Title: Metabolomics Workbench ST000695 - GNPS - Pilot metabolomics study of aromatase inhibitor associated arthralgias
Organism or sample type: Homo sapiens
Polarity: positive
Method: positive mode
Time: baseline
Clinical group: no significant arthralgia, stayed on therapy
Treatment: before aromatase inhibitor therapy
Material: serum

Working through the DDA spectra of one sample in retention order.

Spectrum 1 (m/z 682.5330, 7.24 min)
TALL [> 40 %]: 682.5369 [C43H72NO5+ (precursor)]	647.5021 [C43H67O4+ loss of H2O + NH3]	337.2742 [C21H37O3+]. MEDIUM [10–40 %]: 665.5106 [C43H69O5+ loss of NH3]	361.2744 [C23H37O3+]. SHORT [≤ 10 %]: 385.2715 [C25H37O3+]	311.2373 [C22H31O+]	293.2281 [C22H29+]	287.2342	285.2220	269.2291	267.2253	263.2397	227.1828	215.1762	203.1767	175.1513	131.0852.
What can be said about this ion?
Ion formula probably C43H72NO5+.

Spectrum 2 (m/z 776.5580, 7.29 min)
TALL [> 40 %]: 776.5615 [C45H79NO7P+ (precursor)]. MEDIUM [10–40 %]: 392.2939	385.2742. SHORT [≤ 10 %]: 758.5471 [C45H77NO6P+ loss of H2O]	718.5679	635.5388	508.2804 [C27H43NO6P+]	307.3009 [C21H39O+]	294.3178	184.0739 [C5H15NO4P+].
Best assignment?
Composition C45H79NO7P+; not identified further. Likely class: Glycerophospholipids. Estimated probability 1.00.

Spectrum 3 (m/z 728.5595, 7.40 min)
TALL [> 40 %]: 728.5574 [C41H79NO7P+ (precursor)]	337.2736 [C21H37O3+]. MEDIUM [10–40 %]: 587.5382 [C39H71O3+]	392.2930. SHORT [≤ 10 %]: 710.5425	460.2810 [C23H43NO6P+]	390.2756	339.2875 [C21H39O3+]	307.2988 [C21H39O+]	294.3150.
Best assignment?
Lipid PE O-36:3 (C41H78NO7P, [M+H]+); chains and positions are not fixed. Estimated probability 0.97.

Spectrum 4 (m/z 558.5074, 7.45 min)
TALL [> 40 %]: 523.4696 [C33H63O4+ loss of H2O + NH3]. MEDIUM [10–40 %]: 558.5081 [C33H68NO5+ (precursor)]	313.2724 [C19H37O3+]	285.2420 [C17H33O3+]. SHORT [≤ 10 %]: 541.4822.
What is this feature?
Level 3: DG 14:0_16:0 | C33H64O5 | [M+NH4]+.

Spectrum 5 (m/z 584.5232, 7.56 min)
TALL [> 40 %]: 549.4866 [C35H65O4+ loss of H2O + NH3]. MEDIUM [10–40 %]: 584.5234 [C35H70NO5+ (precursor)]	339.2888 [C21H39O3+]	313.2732 [C19H37O3+]	311.2576 [C19H35O3+]	285.2422 [C17H33O3+]. SHORT [≤ 10 %]: 567.4968 [C35H67O5+ loss of NH3].
What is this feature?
Lipid: DG 32:1 (C35H66O5, [M+NH4]+). Only the total of carbons and double bonds is known.

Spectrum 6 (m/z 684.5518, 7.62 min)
TALL [> 40 %]: 684.5558 [C43H74NO5+ (precursor)]	649.5159 [C43H69O4+ loss of H2O + NH3]	339.2892 [C21H39O3+]. MEDIUM [10–40 %]: 667.5264 [C43H71O5+ loss of NH3]	385.2754 [C25H37O3+]	311.2366 [C22H31O+]. SHORT [≤ 10 %]: 363.2897	361.2746	337.2730 [C21H37O3+]	293.2285 [C22H29+]	269.2250.
Best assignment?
Lipid: DG 18:1_22:6 (C43H70O5, [M+NH4]+).

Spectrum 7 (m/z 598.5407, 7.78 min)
TALL [> 40 %]: 563.5032 [C36H67O4+ loss of H2O + NH3]. MEDIUM [10–40 %]: 598.5428 [C36H72NO5+ (precursor)]	339.2898 [C21H39O3+]	325.2737 [C20H37O3+]	313.2751 [C19H37O3+]	299.2580 [C18H35O3+]. SHORT [≤ 10 %]: 581.5135 [C36H69O5+ loss of NH3]	327.2926	311.2568 [C19H35O3+].
Identity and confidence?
Lipid: DG 33:1 (C36H68O5, [M+NH4]+).

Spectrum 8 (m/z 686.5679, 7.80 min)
TALL [> 40 %]: 686.5693 [C43H76NO5+ (precursor)]	669.5433 [C43H73O5+ loss of NH3]	651.5333 [C43H71O4+ loss of H2O + NH3]. MEDIUM [10–40 %]: 387.2893 [C25H39O3+]	339.2886 [C21H39O3+]	313.2540 [C22H33O+]. SHORT [≤ 10 %]: 585.4480	551.5149	413.3056 [C27H41O3+]	389.3021	365.3027	337.2705	315.2647	295.2583	287.2436	173.1305	171.1189	119.0871.
Annotation?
[M+NH4]+ of DG 18:1_22:5, C43H72O5 (rule-based lipid annotation).

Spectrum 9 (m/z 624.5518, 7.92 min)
TALL [> 40 %]: 589.5169 [C38H69O4+ loss of H2O + NH3]. MEDIUM [10–40 %]: 624.5544 [C38H74NO5+ (precursor)]	339.2891 [C21H39O3+]	325.2737 [C20H37O3+]. SHORT [≤ 10 %]: 607.5316 [C38H71O5+ loss of NH3]	337.2744 [C21H37O3+]	327.2888 [C20H39O3+].
Best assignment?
[M+NH4]+ of DG 35:2, C38H70O5 (rule-based lipid annotation).

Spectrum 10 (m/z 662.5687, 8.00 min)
TALL [> 40 %]: 662.5692 [C41H76NO5+ (precursor)]	645.5400	627.5301	339.2883 [C21H39O3+]. MEDIUM [10–40 %]: 363.2881 [C23H39O3+]	337.2717	313.2747 [C19H37O3+]. SHORT [≤ 10 %]: 644.5989	626.5851	389.3041 [C25H41O3+]	365.3030 [C23H41O3+]	315.2715	289.2516 [C20H33O+]	271.2418 [C20H31+]	265.2576	205.1987	135.1181	121.1001.
Annotation?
DG 38:4, C41H72O5, [M+NH4]+; diacylglycerol by its class-specific fragments. Sum composition; the individual chains are not resolved.

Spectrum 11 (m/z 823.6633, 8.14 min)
TALL [> 40 %]: 823.6626 [C46H93N2NaO6P+ (precursor)]. MEDIUM [10–40 %]: 764.5891 [C43H84NNaO6P+ loss of C3H9N]	640.5967. SHORT [≤ 10 %]: 821.0285.
Annotation?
Lipid SM 41:1;O2 (C46H93N2O6P, [M+Na]+); chains and positions are not fixed. Estimated probability 0.95.

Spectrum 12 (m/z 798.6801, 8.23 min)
TALL [> 40 %]: 798.6746 [C47H92NO8+ (precursor)]	780.6688 [C47H90NO7+ loss of H2O]	618.6128 [C45H78+•]. MEDIUM [10–40 %]: 600.6068 [C41H78NO+]	264.2679 [C18H34N+]. SHORT [≤ 10 %]: 636.6280 [C41H82NO3+]	602.6229	588.6096	250.2526	184.0739.
What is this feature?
Level 4: C47H91NO8 | [M+H]+.

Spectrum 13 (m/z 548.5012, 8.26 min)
TALL [> 40 %]: 548.5042 [C35H66NO3+ (precursor)]	475.4149 [C31H55O3+ loss of C4H11N]	419.3520 [C27H47O3+]	149.0603 [C9H9O2+]. MEDIUM [10–40 %]: 531.4775 [C35H63O3+ loss of NH3]	167.0707 [C9H11O3+]	107.0501 [C7H7O+]. SHORT [≤ 10 %]: 219.1740	205.1227 [C13H17O2+]	163.1121 [C11H15O+].
What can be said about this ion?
Composition C35H66NO3+; not identified further. Likely class: Fatty Acyls. Estimated probability 1.00.

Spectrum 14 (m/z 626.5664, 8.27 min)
TALL [> 40 %]: 591.5329 [C38H71O4+ loss of H2O + NH3]. MEDIUM [10–40 %]: 626.5723 [C38H76NO5+ (precursor)]	339.2896 [C21H39O3+]	327.2883 [C20H39O3+]. SHORT [≤ 10 %]: 609.5424 [C38H73O5+ loss of NH3]	353.3033	341.3057	325.2720	313.2748.
What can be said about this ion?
[M+NH4]+ of DG 17:0_18:1, C38H72O5 (rule-based lipid annotation).

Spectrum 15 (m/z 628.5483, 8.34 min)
TALL [> 40 %]: 628.5547 [C37H74NO6+ (precursor)]	383.3138 [C23H43O4+]. MEDIUM [10–40 %]: 593.5370	523.4694 [C33H63O4+]	495.4389 [C31H59O4+]	467.4127 [C29H55O4+]	439.3816 [C27H51O4+]	411.3453 [C25H47O4+]	355.2825 [C21H39O4+]. SHORT [≤ 10 %]: 611.5485	592.5342 [C37H70NO4+ loss of 2 H2O]	355.3134	341.2893	340.2897	329.3028	313.2799	264.2673 [C18H34N+]	87.0429.
Best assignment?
Composition C37H74NO6+; not identified further. Likely class: Glycerolipids. Estimated probability 1.00.

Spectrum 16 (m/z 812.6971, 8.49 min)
TALL [> 40 %]: 794.6822 [C48H92NO7+ loss of H2O]	632.6297 [C46H80+•]. MEDIUM [10–40 %]: 614.6200 [C42H80NO+]	264.2678 [C18H34N+]	184.0726 [C9H12O4+•]. SHORT [≤ 10 %]: 671.6296	650.6389	616.6356	282.2780.
Annotation?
Likely formula C48H93NO8 ([M+H]+, ion C48H94NO8+). Estimated probability 1.00.

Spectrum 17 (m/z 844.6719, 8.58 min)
TALL [> 40 %]: 844.6703 [C48H95NO8P+ (precursor)]. MEDIUM [10–40 %]: 786.5938	184.0731 [C5H15NO4P+]. SHORT [≤ 10 %]: 837.6745	785.5485	196.0387	195.0343.
What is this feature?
PC 40:1, C48H94NO8P, [M+H]+; phosphatidylcholine by its class-specific fragments.

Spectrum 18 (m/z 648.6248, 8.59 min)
TALL [> 40 %]: 630.6170 [C42H80NO2+ loss of H2O]. MEDIUM [10–40 %]: 648.6262 [C42H82NO3+ (precursor)]	264.2681 [C18H34N+]	262.2534 [C18H32N+]. SHORT [≤ 10 %]: 612.6041	600.6093	282.2785 [C18H36NO+]	280.2619	252.2679.
What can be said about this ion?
Composition C42H82NO3+; not identified further. Estimated probability 1.00.

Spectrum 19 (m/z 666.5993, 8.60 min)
TALL [> 40 %]: 631.5640 [C41H75O4+ loss of H2O + NH3]. MEDIUM [10–40 %]: 367.3196 [C23H43O3+]	339.2902 [C21H39O3+]. SHORT [≤ 10 %]: 649.5720	648.6231.
What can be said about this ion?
diacylglycerol; DG 18:1_20:1; C41H76O5; [M+NH4]+. Double-bond positions are not determined.

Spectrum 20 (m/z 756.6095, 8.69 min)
TALL [> 40 %]: 756.6093 [C47H82NO6+ (precursor)]. MEDIUM [10–40 %]: 597.4888 [C39H65O4+]	435.3485 [C27H47O4+]	184.0734 [C9H12O4+•]. SHORT [≤ 10 %]: 739.6177	739.5800	671.6161	651.5134	597.4642	573.5044	573.4803	485.3667	461.3610 [C29H49O4+]	459.3674 [C26H51O6+]	459.3375 [C28H45NO4+•]	337.2622	243.2063	145.0943.
What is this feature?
Level 4: C47H82NO6+.

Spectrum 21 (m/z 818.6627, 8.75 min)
TALL [> 40 %]: 760.5811 [C42H83NO8P+ loss of C4H10]	184.0721 [C9H12O4+•]. MEDIUM [10–40 %]: 383.3665 [C28H47+]	195.0366	186.0787	185.0750. SHORT [≤ 10 %]: 801.6736	801.6441	760.6265 [C43H87NO7P+ loss of C3H6O]	760.5363	759.5726	759.5267	759.4987	758.5787	758.5148	756.5779	401.2892	124.9981.
Annotation?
PC 38:0, C46H92NO8P, [M+H]+; phosphatidylcholine by its class-specific fragments.

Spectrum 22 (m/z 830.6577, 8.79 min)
TALL [> 40 %]: 195.0359	184.0727 [C5H15NO4P+]. SHORT [≤ 10 %]: 828.0493	813.6438	812.6989	771.4974	647.4979	618.6190 [C41H80NO2+]	185.0762	116.9688.
Identity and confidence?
Level 3: PC 39:1 | C47H92NO8P | [M+H]+.

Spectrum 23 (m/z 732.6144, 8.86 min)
TALL [> 40 %]: 732.6118 [C45H82NO6+ (precursor)]	573.4854 [C37H65O4+]. MEDIUM [10–40 %]: 461.3620 [C29H49O4+]. SHORT [≤ 10 %]: 715.5867 [C45H79O6+ loss of NH3]	697.5728 [C45H77O5+ loss of H2O + NH3]	575.4949	547.4648	545.4569	521.4603 [C33H61O4+]	519.4471	487.3773	465.3912	459.3452 [C29H47O4+]	437.3609 [C27H49O4+]	435.3463 [C27H47O4+]	433.3268	409.3310	184.0730.
Annotation?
triacylglycerol; TG 42:4; C45H78O6; [M+NH4]+. Sum composition; the individual chains are not resolved.

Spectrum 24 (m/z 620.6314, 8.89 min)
TALL [> 40 %]: 620.6311 [C41H82NO2+ (precursor)]. MEDIUM [10–40 %]: 602.6205 [C41H80NO+ loss of H2O]	266.2835 [C18H36N+]. SHORT [≤ 10 %]: 603.6007	603.3891	585.3274	555.2479	537.2578	354.3724 [C23H48NO+]	284.2943 [C18H38NO+].
Best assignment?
Composition C41H82NO2+; not identified further. Likely class: Sphingolipids. Estimated probability 1.00.

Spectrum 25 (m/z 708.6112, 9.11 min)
TALL [> 40 %]: 708.6115 [C43H82NO6+ (precursor)]	549.4849 [C35H65O4+]. MEDIUM [10–40 %]: 437.3647 [C27H49O4+]	435.3441. SHORT [≤ 10 %]: 667.2365	603.5278	577.5160 [C37H69O4+]	575.5076	523.4790	521.4506	493.4307	463.3793 [C29H51O4+]	411.3437	409.3678	409.3307 [C25H45O4+]	313.2736	59.0632.
Best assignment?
Lipid: TG 40:2 (C43H78O6, [M+NH4]+).

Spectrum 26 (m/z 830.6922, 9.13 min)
TALL [> 40 %]: 830.6959 [C48H97NO7P+ (precursor)]. MEDIUM [10–40 %]: 184.0736 [C5H15NO4P+]. SHORT [≤ 10 %]: 813.6563	812.6831	772.5924	771.4944	647.5013 [C36H72O7P+]	627.5296	601.5134	599.4988	573.4836	571.4780	559.4396	547.4781	545.4491	519.4414	339.2918	195.0349.
What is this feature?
Level 3: PC O-40:1 | C48H96NO7P | [M+H]+.

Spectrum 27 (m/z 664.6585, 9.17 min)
TALL [> 40 %]: 646.6478 [C43H84NO2+ loss of H2O]. MEDIUM [10–40 %]: 664.6581 [C43H86NO3+ (precursor)]	264.2685 [C18H34N+]. SHORT [≤ 10 %]: 628.6376 [C43H82NO+ loss of 2 H2O]	616.6371	292.3002	282.2787 [C18H36NO+]	278.2838 [C19H36N+]	252.2685.
Best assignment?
Head-group and chain ions give ceramide: Cer 18:1;O2/25:0, C43H85NO3, [M+H]+.

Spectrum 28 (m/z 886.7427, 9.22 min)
TALL [> 40 %]: 886.7434 [C55H100NO7+ (precursor)]. MEDIUM [10–40 %]: 869.7201 [C55H97O7+ loss of NH3]	599.5006 [C39H67O4+]	589.4822 [C37H65O5+]	587.4664 [C37H63O5+]. SHORT [≤ 10 %]: 883.9619	851.7072	615.5026 [C39H67O5+]	613.4792 [C39H65O5+]	601.5192 [C39H69O4+]	591.4968 [C37H67O5+]	575.5043 [C37H67O4+]	573.4861 [C37H65O4+]	571.4696	567.4438	565.4805 [C35H65O5+]	563.4748	549.4871 [C35H65O4+].
What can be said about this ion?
Ion formula probably C55H100NO7+.

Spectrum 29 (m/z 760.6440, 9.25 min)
TALL [> 40 %]: 601.5146	184.0728. MEDIUM [10–40 %]: 743.6173 [C47H83O6+ loss of NH3]	575.5027 [C37H67O4+]	573.4858 [C37H65O4+]	549.4844	547.4661	545.4559 [C35H61O4+]	493.4229 [C31H57O4+]	489.3916 [C31H53O4+]	487.3762 [C31H51O4+]	465.3899	463.3755 [C29H51O4+]	461.3603 [C29H49O4+]	439.3781 [C27H51O4+]. SHORT [≤ 10 %]: 577.5093	571.4708	515.4072 [C33H55O4+].
What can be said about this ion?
Lipid: TG 44:4 (C47H82O6, [M+NH4]+).
